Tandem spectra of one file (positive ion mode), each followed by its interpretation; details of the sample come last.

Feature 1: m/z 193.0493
pic 53.0391 / 2, pic 79.0545 / 13 = C6H7+
pic 91.0543 / 11 = C7H7+, pic 93.0337 / 6 = C6H5O+
pic 95.0855 / 3, pic 107.0492 / 9 = C7H7O+ (C3H2O3 lost)
pic 119.0492 / 11 = C8H7O+ (C2H2O3 lost), pic 121.0285 / 4
pic 147.0441 / 12 = C9H7O2+ (CH2O2 lost), pic 165.0548 / 6 = C9H9O3+ (CO lost)
pic 175.0390 / 100 = C10H7O3+ (H2O lost), pic 193.0495 / 64 = precursor
Call: Composition C10H9O4+; not identified further. Confidence 1.00. Retention time: 521 s.

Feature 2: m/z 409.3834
pic 81.0700 / 55 = C6H9+, pic 95.0855 / 98 = C7H11+
pic 107.0855 / 47 = C8H11+, pic 109.1012 / 99 = C8H13+
pic 121.1012 / 53, pic 123.1168 / 55
pic 135.1167 / 52, pic 137.1324 / 35 = C10H17+
pic 149.1325 / 68 = C11H17+, pic 161.1325 / 34 = C12H17+
pic 163.1481 / 40 = C12H19+, pic 191.1793 / 61 = C14H23+
pic 217.1952 / 39 = C16H25+, pic 409.3831 / 100 = precursor
Call: Composition C30H49+; not identified further. Confidence 1.00. Retention time: 510 s.

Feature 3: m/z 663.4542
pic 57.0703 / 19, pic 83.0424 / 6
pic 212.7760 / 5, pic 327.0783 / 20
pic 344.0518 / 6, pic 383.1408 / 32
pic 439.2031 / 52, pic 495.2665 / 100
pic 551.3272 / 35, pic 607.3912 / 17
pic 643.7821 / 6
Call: No confident match or formula. Retention time: 635 s.

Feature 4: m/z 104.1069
pic 58.0656 / 1 = C3H8N+ (C2H6O lost), pic 60.0812 / 18 = C3H10N+ (C2H4O lost)
pic 62.9295 / 10, pic 104.1070 / 100 = precursor
Call: Composition C5H14NO+; not identified further. Likely class: Organonitrogen compounds. Possibly formed in the source. Confidence 1.00. Retention time: 713 s.

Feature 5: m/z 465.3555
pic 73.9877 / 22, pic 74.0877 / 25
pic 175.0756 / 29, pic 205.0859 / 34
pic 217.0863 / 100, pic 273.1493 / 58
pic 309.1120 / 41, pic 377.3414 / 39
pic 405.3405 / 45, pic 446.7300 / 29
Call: Not annotated. Retention time: 520 s.

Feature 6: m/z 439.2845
pic 69.0703 / 15 = C5H9+, pic 123.1167 / 7
pic 147.1170 / 13 = C11H15+, pic 163.0550 / 7 = C13H7+
pic 191.1791 / 10 = C14H23+, pic 233.1534 / 34 = C15H21O2+
pic 247.0968 / 100 = C14H15O4+, pic 379.3201 / 9
Call: C28H39O4+ fits the precursor and fragments; [M+H]+ of C28H38O4. Structure not assigned. Retention time: 540 s.

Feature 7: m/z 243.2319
pic 55.0548 / 14 = C4H7+, pic 57.0704 / 52 = C4H9+
pic 69.0702 / 19 = C5H9+, pic 71.0858 / 26 = C5H11+
pic 81.0700 / 7 = C6H9+, pic 83.0857 / 15 = C6H11+
pic 85.1013 / 13 = C6H13+, pic 95.0857 / 8 = C7H11+
pic 97.1014 / 8 = C7H13+, pic 103.0754 / 44 = C5H11O2+
pic 117.0910 / 22 = C6H13O2+, pic 165.0183 / 32
pic 183.0288 / 43, pic 243.2319 / 100 = precursor
Call: C15H31O2+; most likely C15H30O2 as [M+H]+. No structure assigned. Likely class: Fatty Acyls. Confidence 0.97. Retention time: 523 s.

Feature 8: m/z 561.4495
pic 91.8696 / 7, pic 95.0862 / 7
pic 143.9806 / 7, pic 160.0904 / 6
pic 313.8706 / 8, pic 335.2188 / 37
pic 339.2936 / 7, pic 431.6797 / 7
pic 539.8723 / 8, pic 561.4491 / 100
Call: Unassigned. Retention time: 524 s.

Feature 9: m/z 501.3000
pic 69.0702 / 6 = C5H9+, pic 105.0335 / 43 = C7H5O+
pic 123.1167 / 2, pic 217.0859 / 7 = C13H13O3+
pic 231.0651 / 16 = C13H11O4+, pic 249.0757 / 6
pic 309.1121 / 100 = C19H17O4+, pic 341.2109 / 4
pic 377.1747 / 2, pic 433.2372 / 2
pic 445.2370 / 3
Call: Composition C33H41O4+; not identified further. Confidence 0.99. Retention time: 511 s.

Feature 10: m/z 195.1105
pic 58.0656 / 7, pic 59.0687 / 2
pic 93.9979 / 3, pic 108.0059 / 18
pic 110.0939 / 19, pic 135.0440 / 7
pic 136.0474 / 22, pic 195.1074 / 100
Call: No confident match or formula. Retention time: 710 s.

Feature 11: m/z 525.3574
pic 57.0704 / 12 = C4H9+, pic 67.0547 / 6 = C5H7+
pic 69.0702 / 17 = C5H9+, pic 81.0700 / 60 = C6H9+
pic 95.0855 / 56 = C7H11+, pic 109.1011 / 8 = C8H13+
pic 137.1324 / 32 = C10H17+, pic 193.0491 / 7 = C10H9O4+
pic 229.0867 / 6 = C14H13O3+, pic 247.0965 / 100 = C14H15O4+
pic 265.1075 / 9 = C14H17O5+, pic 317.1727 / 5
pic 333.1093 / 15, pic 371.2216 / 13 = C23H31O4+
Call: Ion formula probably C33H49O5+. Confidence 0.53. Retention time: 518 s.

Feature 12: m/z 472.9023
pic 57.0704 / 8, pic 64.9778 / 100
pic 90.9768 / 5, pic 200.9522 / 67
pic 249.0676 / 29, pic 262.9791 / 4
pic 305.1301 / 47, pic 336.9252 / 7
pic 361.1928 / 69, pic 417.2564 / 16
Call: No annotation. Retention time: 543 s.

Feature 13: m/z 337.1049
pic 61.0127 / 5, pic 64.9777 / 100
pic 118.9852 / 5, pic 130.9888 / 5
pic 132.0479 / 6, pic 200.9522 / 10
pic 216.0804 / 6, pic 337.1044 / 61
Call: Unknown. Retention time: 558 s.

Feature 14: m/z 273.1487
pic 119.0425 / 3, pic 175.0385 / 6 = C10H7O3+ (C7H14 lost)
pic 175.0753 / 12 = C11H11O2+ (C6H10O lost), pic 199.0756 / 3
pic 217.0862 / 100 = C13H13O3+ (C4H8 lost), pic 273.1476 / 40 = precursor
Call: Composition C17H21O3+; not identified further. Confidence 0.99. Retention time: 543 s.
Possible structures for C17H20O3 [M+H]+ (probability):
  CCCc1cc(=O)oc2cc3c(cc12)CCC(C)(C)O3, p=0.08
  CC(C)=CCc1cc(C(=O)O)cc2c1OC(C)(C)C=C2, p=0.04
  other, p=0.88

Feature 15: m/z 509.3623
pic 57.0704 / 15 = C4H9+, pic 67.0546 / 10 = C5H7+
pic 69.0702 / 34 = C5H9+, pic 81.0700 / 92 = C6H9+
pic 95.0855 / 91 = C7H11+, pic 109.1012 / 11 = C8H13+
pic 137.1324 / 49 = C10H17+, pic 181.0494 / 11 = C9H9O4+
pic 193.0495 / 100 = C10H9O4+, pic 195.0652 / 6 = C10H11O4+
pic 249.1121 / 57 = C14H17O4+, pic 261.1121 / 6 = C15H17O4+
pic 317.1747 / 83 = C19H25O4+, pic 373.2375 / 6 = C23H33O4+
Call: Ion formula probably C33H49O4+. Confidence 0.78. Retention time: 516 s.

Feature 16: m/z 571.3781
pic 105.0335 / 28 = C7H5O+, pic 123.1167 / 6
pic 177.0182 / 27 = C9H5O4+, pic 179.0337 / 8 = C9H7O4+
pic 195.0287 / 38, pic 219.1012 / 5 = C13H15O3+
pic 233.0807 / 5 = C13H13O4+, pic 243.0651 / 5 = C14H11O4+
pic 255.0651 / 100 = C15H11O4+, pic 257.0809 / 17 = C15H13O4+
pic 309.1119 / 4 = C19H17O4+, pic 311.1275 / 86 = C19H19O4+
pic 323.1274 / 5 = C20H19O4+, pic 447.2527 / 10 = C29H35O4+
Call: Composition C38H51O4+; not identified further. Confidence 0.99. Retention time: 525 s.

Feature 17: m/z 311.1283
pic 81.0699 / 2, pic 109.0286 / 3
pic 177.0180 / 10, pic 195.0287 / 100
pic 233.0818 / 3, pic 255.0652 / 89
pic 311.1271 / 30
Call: Not annotated. Retention time: 539 s.

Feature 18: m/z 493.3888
pic 69.0702 / 22 = C5H9+, pic 81.0701 / 25 = C6H9+
pic 93.0699 / 20 = C7H9+, pic 95.0856 / 37 = C7H11+
pic 107.0855 / 35 = C8H11+, pic 109.1012 / 27 = C8H13+
pic 111.1167 / 13 = C8H15+, pic 121.1012 / 47
pic 135.1168 / 22, pic 137.1324 / 15 = C10H17+
pic 149.0962 / 20 = C10H13O+, pic 149.1326 / 42 = C11H17+
pic 177.1637 / 100 = C13H21+, pic 201.1637 / 13 = C15H21+
Call: Composition C30H53O5+; not identified further. Confidence 0.97. Retention time: 518 s.

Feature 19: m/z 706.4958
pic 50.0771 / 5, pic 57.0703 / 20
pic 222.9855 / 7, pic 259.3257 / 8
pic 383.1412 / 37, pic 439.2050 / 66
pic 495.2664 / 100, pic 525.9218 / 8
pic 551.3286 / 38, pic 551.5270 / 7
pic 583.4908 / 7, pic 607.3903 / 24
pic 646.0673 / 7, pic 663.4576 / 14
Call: Not annotated. Retention time: 637 s.

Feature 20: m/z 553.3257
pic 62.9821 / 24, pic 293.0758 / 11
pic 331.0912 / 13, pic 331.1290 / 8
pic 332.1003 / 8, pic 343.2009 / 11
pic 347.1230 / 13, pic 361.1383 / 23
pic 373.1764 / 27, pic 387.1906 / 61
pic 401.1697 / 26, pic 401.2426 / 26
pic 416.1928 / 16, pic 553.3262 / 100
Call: No annotation. Retention time: 520 s.

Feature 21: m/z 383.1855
pic 68.9974 / 6 = C3HO2+, pic 69.0702 / 14 = C5H9+
pic 83.0129 / 5 = C4H3O2+, pic 95.0855 / 6 = C7H11+
pic 105.0335 / 93 = C7H5O+, pic 116.0706 / 6
pic 147.0439 / 55 = C9H7O2+, pic 153.0184 / 7 = C7H5O4+
pic 163.0755 / 4 = C10H11O2+, pic 181.0130 / 20 = C8H5O5+
pic 199.0236 / 79, pic 259.0601 / 100 = C14H11O5+
pic 315.1229 / 9 = C18H19O5+ (C5H8 lost), pic 383.1849 / 13 = precursor
Call: C23H27O5+; most likely C23H26O5 as [M+H]+. No structure assigned. Confidence 0.90. Retention time: 515 s.

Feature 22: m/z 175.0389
pic 53.0391 / 16, pic 65.0390 / 8
pic 67.0181 / 10 = C4H3O+, pic 79.0544 / 34
pic 91.0543 / 76 = C7H7+ (C3O3 lost), pic 93.0335 / 38 = C6H5O+ (C4H2O2 lost)
pic 95.0491 / 8, pic 107.0492 / 18
pic 119.0491 / 41 = C8H7O+ (C2O2 lost), pic 121.0284 / 20 = C7H5O2+ (C3H2O lost)
pic 139.0389 / 6, pic 147.0440 / 42 = C9H7O2+ (CO lost)
pic 165.0545 / 8, pic 175.0390 / 100 = precursor
Call: Composition C10H7O3+; not identified further. Confidence 0.99. Retention time: 519 s.

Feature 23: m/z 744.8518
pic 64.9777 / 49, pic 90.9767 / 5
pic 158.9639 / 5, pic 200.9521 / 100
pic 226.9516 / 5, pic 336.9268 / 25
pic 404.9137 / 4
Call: Unknown. Retention time: 711 s.

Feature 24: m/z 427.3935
pic 81.0701 / 56 = C6H9+, pic 95.0856 / 100 = C7H11+
pic 107.0855 / 56 = C8H11+, pic 109.1012 / 96 = C8H13+
pic 121.1011 / 55, pic 123.1167 / 49
pic 135.1167 / 61, pic 149.1326 / 72 = C11H17+
pic 161.1324 / 36 = C12H17+, pic 163.1481 / 48 = C12H19+
pic 179.1429 / 36 = C12H19O+, pic 191.1793 / 60 = C14H23+
pic 409.3831 / 34 = C30H49+ (H2O lost), pic 427.3947 / 36 = precursor
Call: C30H51O+; most likely C30H50O as [M+H]+. No structure assigned. Likely class: Prenol lipids. Confidence 0.94. Retention time: 510 s.
Possible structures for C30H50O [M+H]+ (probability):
  Friedelin, CC1C(=O)CCC2C1(C)CCC1C2(C)CCC2(C)C3CC(C)(C)CCC3(C)CCC12C, p=0.48
  Germanicol, CC1(C)C=C2C3CCC4C5(C)CCC(O)C(C)(C)C5CCC4(C)C3(C)CCC2(C)CC1, p=0.08
  CC1C(=O)CCC2C1(C)CCC1(C)C3(C)CCC4(C)CCC(C)(C)CC4C3CCC21C, p=0.05
  CC1CC(C)(C)CC2C1CCC1(C)C3CCC4(C)C(C)C(=O)CCC4C3(C)CCC21C, p=0.03
  other, p=0.36

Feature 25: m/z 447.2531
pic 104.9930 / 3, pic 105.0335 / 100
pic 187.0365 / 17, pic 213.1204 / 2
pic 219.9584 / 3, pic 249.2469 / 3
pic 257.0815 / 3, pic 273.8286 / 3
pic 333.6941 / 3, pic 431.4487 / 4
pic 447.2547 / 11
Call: No confident match or formula. Retention time: 541 s.

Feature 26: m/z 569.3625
pic 69.0701 / 4 = C5H9+, pic 105.0336 / 33 = C7H5O+
pic 123.1168 / 2, pic 217.0863 / 3
pic 231.0653 / 11 = C13H11O4+, pic 249.0755 / 7
pic 309.1121 / 100 = C19H17O4+, pic 377.1749 / 6 = C24H25O4+
pic 569.3570 / 2 = precursor
Call: Composition C38H49O4+; not identified further. Confidence 0.99. Retention time: 552 s.

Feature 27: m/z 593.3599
pic 277.0471 / 16 = C15H10NaO4+, pic 289.0468 / 15 = C16H10NaO4+
pic 317.0786 / 11 = C18H14NaO4+, pic 331.0927 / 6
pic 332.1019 / 25 = C19H17NaO4+•, pic 333.1098 / 100 = C19H18NaO4+
pic 334.1186 / 2, pic 439.1877 / 6 = C27H28NaO4+
pic 455.2194 / 6 = C28H32NaO4+, pic 469.2341 / 8 = C29H34NaO4+
pic 481.2346 / 5 = C30H34NaO4+, pic 524.2899 / 13 = C33H41NaO4+•
pic 525.2983 / 6 = C33H42NaO4+ (C5H8 lost), pic 593.3589 / 5 = precursor
Call: C38H50NaO4+; most likely C38H50O4 as [M+Na]+. No structure assigned. Confidence 0.98. Retention time: 525 s.
Possible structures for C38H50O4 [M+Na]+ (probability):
  13,14-didehydoxyisogarcinol, CC(C)=CCC1CC23CC(CC=C(C)C)C(C)(C)C(CC=C(C)C)(C(=O)C(C(=O)c4ccccc4)=C2OC1(C)C)C3=O, p=0.06
  CC(C)=CCCC1(C)C(CC=C(C)C)CC2(CC=C(C)C)C(=O)C(CC=C(C)C)=C(O)C1(C(=O)c1ccccc1)C2=O (in silico), p=0.06
  CC(C)=CCCC1(C)C(CC=C(C)C)CC2(CC=C(C)C)C(=O)C1(CC=C(C)C)C(=O)C(C(=O)c1ccccc1)=C2O, p=0.06
  other, p=0.82

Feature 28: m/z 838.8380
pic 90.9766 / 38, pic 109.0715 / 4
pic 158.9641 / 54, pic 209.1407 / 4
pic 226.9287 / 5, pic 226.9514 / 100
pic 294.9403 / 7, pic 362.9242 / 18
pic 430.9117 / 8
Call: Not annotated. Retention time: 712 s.

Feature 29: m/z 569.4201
pic 81.0701 / 100 = C6H9+, pic 95.0856 / 85 = C7H11+
pic 119.0855 / 56 = C9H11+, pic 145.1012 / 63 = C11H13+
pic 157.1012 / 54 = C12H13+, pic 159.0806 / 58 = C11H11O+
pic 159.1170 / 66 = C12H15+, pic 169.1013 / 54 = C13H13+
pic 183.1168 / 52 = C14H15+, pic 187.1118 / 70 = C13H15O+
pic 225.1275 / 52 = C16H17O+, pic 267.1747 / 57 = C19H23O+
pic 295.1693 / 83 = C20H23O2+, pic 313.1804 / 71 = C20H25O3+
Call: Composition C36H57O5+; not identified further. Confidence 0.98. Retention time: 528 s.

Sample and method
Source given for the study: environmental samples
Acquired on: Q Exactive
Method: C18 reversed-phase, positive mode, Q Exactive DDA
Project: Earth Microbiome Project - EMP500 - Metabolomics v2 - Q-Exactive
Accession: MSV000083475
